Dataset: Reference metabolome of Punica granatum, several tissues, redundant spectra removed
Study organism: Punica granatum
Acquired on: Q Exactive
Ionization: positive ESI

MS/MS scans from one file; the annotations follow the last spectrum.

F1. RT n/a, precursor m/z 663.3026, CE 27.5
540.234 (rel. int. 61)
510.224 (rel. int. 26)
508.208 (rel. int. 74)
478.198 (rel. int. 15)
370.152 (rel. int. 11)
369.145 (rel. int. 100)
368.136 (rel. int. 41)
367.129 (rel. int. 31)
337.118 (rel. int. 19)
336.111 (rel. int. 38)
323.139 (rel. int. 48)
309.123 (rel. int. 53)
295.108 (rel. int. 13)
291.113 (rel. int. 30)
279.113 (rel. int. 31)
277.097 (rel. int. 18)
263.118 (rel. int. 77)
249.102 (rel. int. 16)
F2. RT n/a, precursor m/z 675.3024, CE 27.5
611.250 (rel. int. 72) <C34H35N4O7+ (C2H8O2 lost)>
552.233 (rel. int. 34) <C29H34N3O8+ (C7H9NO lost)>
521.214 (rel. int. 24)
520.209 (rel. int. 100) <C28H30N3O7+ (C8H13NO2 lost)>
480.215 (rel. int. 16)
478.287 (rel. int. 18) <C32H36N3O+ (C4H7NO8 lost)>
460.279 (rel. int. 17)
458.171 (rel. int. 25) <C26H24N3O5+>
399.158 (rel. int. 17) <C24H21N3O3+•>
367.129 (rel. int. 27) <C20H19N2O5+>
355.128 (rel. int. 18)
339.134 (rel. int. 47) <C19H19N2O4+>
327.134 (rel. int. 16) <C18H19N2O4+>
325.118 (rel. int. 18) <C18H17N2O4+>
204.066 (rel. int. 16) <C11H10NO3+>
166.086 (rel. int. 21) <C9H12NO2+>
138.091 (rel. int. 20) <C8H12NO+>
110.097 (rel. int. 16) <C7H12N+>
F3. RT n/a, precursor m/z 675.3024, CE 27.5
611.251 (rel. int. 14) <C34H35N4O7+ (C2H8O2 lost)>
552.234 (rel. int. 100) <C29H34N3O8+ (C7H9NO lost)>
520.208 (rel. int. 9) <C28H30N3O7+ (C8H13NO2 lost)>
458.173 (rel. int. 6) <C26H24N3O5+>
399.157 (rel. int. 7)
367.129 (rel. int. 13) <C20H19N2O5+>
357.144 (rel. int. 5)
355.129 (rel. int. 7) <C19H19N2O5+>
339.134 (rel. int. 27) <C19H19N2O4+>
327.135 (rel. int. 6) <C18H19N2O4+>
287.139 (rel. int. 5) <C16H19N2O3+>
283.108 (rel. int. 5) <C16H15N2O3+>
265.098 (rel. int. 5) <C16H13N2O2+>
204.066 (rel. int. 17) <C11H10NO3+>
172.039 (rel. int. 9) <C10H6NO2+>
166.087 (rel. int. 8) <C9H12NO2+>
138.091 (rel. int. 8) <C8H12NO+>
136.076 (rel. int. 5) <C8H10NO+>
F4. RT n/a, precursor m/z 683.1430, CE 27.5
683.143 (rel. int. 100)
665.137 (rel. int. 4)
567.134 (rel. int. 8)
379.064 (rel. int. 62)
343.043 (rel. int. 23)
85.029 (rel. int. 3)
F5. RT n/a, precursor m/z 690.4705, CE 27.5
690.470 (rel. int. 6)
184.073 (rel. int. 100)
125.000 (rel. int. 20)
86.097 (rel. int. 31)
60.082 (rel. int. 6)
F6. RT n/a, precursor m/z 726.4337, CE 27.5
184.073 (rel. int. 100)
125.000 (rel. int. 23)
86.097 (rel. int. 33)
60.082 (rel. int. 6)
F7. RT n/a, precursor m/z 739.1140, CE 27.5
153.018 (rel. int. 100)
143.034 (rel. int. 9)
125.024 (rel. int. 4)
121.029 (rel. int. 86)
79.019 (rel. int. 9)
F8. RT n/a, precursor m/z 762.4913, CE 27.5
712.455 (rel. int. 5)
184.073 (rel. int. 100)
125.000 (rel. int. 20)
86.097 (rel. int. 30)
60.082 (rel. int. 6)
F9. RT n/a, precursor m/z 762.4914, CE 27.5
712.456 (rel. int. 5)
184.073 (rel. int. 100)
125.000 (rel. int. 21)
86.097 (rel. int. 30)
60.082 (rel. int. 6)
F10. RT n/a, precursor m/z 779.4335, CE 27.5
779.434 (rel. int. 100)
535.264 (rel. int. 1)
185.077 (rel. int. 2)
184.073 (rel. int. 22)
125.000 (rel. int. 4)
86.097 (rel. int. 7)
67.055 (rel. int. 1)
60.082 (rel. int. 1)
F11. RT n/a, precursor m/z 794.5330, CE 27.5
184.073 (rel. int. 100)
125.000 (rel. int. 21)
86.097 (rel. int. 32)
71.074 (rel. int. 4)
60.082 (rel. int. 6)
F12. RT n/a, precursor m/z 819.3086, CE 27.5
787.282 (rel. int. 64) <C40H43N4O13+ (CH4O lost)>
612.257 (rel. int. 34)
611.250 (rel. int. 100)
463.171 (rel. int. 56) <C22H27N2O9+>
458.171 (rel. int. 18) <C26H24N3O5+>
400.166 (rel. int. 61) <C24H22N3O3+>
386.150 (rel. int. 23) <C23H20N3O3+>
325.118 (rel. int. 43) <C18H17N2O4+>
297.123 (rel. int. 15) <C17H17N2O3+>
287.139 (rel. int. 75) <C16H19N2O3+>
269.128 (rel. int. 24) <C16H17N2O2+>
227.118 (rel. int. 35) <C14H15N2O+>
204.066 (rel. int. 34) <C11H10NO3+>
190.050 (rel. int. 23) <C10H8NO3+>
172.039 (rel. int. 24) <C10H6NO2+>
138.091 (rel. int. 16) <C8H12NO+>
136.076 (rel. int. 17) <C8H10NO+>
108.081 (rel. int. 23) <C7H10N+>
F13. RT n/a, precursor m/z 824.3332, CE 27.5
417.154 (rel. int. 18) <C22H25O8+>
263.092 (rel. int. 14) <C14H15O5+>
209.081 (rel. int. 100) <C11H13O4+>
191.070 (rel. int. 52) <C11H11O3+>
181.086 (rel. int. 15) <C10H13O3+>
181.050 (rel. int. 47) <C9H9O4+>
177.055 (rel. int. 16) <C10H9O3+>
167.070 (rel. int. 35) <C9H11O3+>
163.075 (rel. int. 11) <C10H11O2+>
153.091 (rel. int. 8) <C9H13O2+>
149.060 (rel. int. 27) <C9H9O2+>
148.052 (rel. int. 8)
131.049 (rel. int. 14) <C9H7O+>
121.065 (rel. int. 15) <C8H9O+>
106.042 (rel. int. 12) <C7H6O+•>
103.055 (rel. int. 12) <C8H7+>
93.034 (rel. int. 7) <C6H5O+>
91.055 (rel. int. 7) <C7H7+>
F14. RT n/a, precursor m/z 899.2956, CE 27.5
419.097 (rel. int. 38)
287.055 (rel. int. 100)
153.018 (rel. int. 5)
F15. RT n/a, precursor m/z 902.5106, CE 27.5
543.368 (rel. int. 99) <C33H51O6+>
335.258 (rel. int. 98) <C21H35O3+>
283.154 (rel. int. 100) <C15H23O5+>
261.221 (rel. int. 21) <C18H29O+>
163.112 (rel. int. 21) <C11H15O+>
145.101 (rel. int. 21) <C11H13+>
135.117 (rel. int. 21) <C10H15+>
121.101 (rel. int. 22) <C9H13+>
109.102 (rel. int. 17) <C8H13+>
107.086 (rel. int. 30) <C8H11+>
105.070 (rel. int. 21) <C8H9+>
95.086 (rel. int. 38) <C7H11+>
93.070 (rel. int. 51) <C7H9+>
91.055 (rel. int. 27) <C7H7+>
85.029 (rel. int. 22) <C4H5O2+>
81.071 (rel. int. 53) <C6H9+>
79.055 (rel. int. 45) <C6H7+>
67.055 (rel. int. 47) <C5H7+>

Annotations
F1 (663.3026): Not annotated.
F2 (675.3024): Ion C36H43N4O9+, likely [M+H]+ of C36H42N4O9; structure open. Class: Tetrapyrroles and derivatives.
F3 (675.3024): Ion C36H43N4O9+, likely [M+H]+ of C36H42N4O9; structure open. Class: Tetrapyrroles and derivatives.
F4 (683.1430): Unassigned.
F5 (690.4705): No confident match or formula.
F6 (726.4337): Not annotated.
F7 (739.1140): No annotation.
F8 (762.4913): No confident match or formula.
F9 (762.4914): No confident match or formula.
F10 (779.4335): No annotation.
F11 (794.5330): Unknown.
F12 (819.3086): Ion C41H47N4O14+, likely [M+H]+ of C41H46N4O14; structure open.
F13 (824.3332): Ion C39H54NO18+, likely [M+NH4]+ of C39H50O18; structure open. Class: Lignan glycosides.
F14 (899.2956): Unknown.
F15 (902.5106): Ion C45H76NO17+, likely [M+NH4]+ of C45H72O17; structure open.
